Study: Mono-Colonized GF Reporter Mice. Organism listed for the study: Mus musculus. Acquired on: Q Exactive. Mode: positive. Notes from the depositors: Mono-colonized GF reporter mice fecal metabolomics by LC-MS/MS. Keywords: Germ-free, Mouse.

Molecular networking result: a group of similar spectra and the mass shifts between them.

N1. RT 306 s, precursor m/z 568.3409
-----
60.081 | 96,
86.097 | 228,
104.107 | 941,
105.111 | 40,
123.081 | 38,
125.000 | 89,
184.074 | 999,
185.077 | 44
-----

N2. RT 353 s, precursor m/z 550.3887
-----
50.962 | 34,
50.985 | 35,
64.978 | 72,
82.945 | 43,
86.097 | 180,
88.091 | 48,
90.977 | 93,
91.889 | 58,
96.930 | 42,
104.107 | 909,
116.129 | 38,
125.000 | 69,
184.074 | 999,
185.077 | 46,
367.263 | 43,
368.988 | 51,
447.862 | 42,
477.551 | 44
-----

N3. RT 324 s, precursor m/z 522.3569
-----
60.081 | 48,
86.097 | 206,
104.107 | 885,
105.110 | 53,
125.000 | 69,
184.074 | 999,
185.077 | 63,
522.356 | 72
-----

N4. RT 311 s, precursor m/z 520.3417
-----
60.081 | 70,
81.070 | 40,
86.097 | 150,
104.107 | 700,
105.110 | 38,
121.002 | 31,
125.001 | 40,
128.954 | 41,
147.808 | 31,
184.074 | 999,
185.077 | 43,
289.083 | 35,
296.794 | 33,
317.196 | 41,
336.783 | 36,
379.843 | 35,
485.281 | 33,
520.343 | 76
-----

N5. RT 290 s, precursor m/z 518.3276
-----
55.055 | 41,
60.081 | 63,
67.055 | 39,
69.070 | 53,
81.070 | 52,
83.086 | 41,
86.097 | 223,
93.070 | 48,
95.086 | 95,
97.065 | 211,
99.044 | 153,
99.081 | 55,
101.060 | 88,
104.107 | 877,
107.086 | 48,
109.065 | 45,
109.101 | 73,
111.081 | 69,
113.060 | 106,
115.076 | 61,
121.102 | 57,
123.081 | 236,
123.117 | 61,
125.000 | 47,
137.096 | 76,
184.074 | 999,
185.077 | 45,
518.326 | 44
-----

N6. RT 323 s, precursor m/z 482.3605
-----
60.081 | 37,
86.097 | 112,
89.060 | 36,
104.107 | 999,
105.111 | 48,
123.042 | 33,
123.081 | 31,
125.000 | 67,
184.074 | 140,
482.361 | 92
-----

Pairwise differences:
N3 - N4: 2.015 (+H2)
N1 - N4: 47.999 (+C4)
N3 - N5: 4.029 (+H4)
N2 - N3: 28.032 (+C2H4)
N3 - N6: 39.996 (+C2O)

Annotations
N4: Assigned ions: 184.074 C5H15NO4P+, 104.107 C5H14NO+, 86.097 C5H12N+, 60.081 C3H10N+. LPC 18:2, C26H50NO7P, [M+H]+; lysophosphatidylcholine by its class-specific fragments.
N3: Main product ions: 184.074 C5H15NO4P+, 125.000 C2H6O4P+, 104.107 C5H14NO+, 86.097 C5H12N+, 60.081 C3H10N+. Fragments are those of a lysophosphatidylcholine. Mass fits LPC 18:1, C26H52NO7P, as [M+H]+.
N1: Main product ions: 184.074 C5H15NO4P+, 104.107 C5H14NO+, 86.097 C5H12N+. Lipid: LPC 22:6 (C30H50NO7P, [M+H]+).
N5: lysophosphatidylcholine; LPC 18:3; C26H48NO7P; [M+H]+.
N2: Level 3: LPC 20:1 | C28H56NO7P | [M+H]+.
N6: [M+H]+ of C24H52NO6P. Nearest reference: LPC O-16:0; the fit is partial.
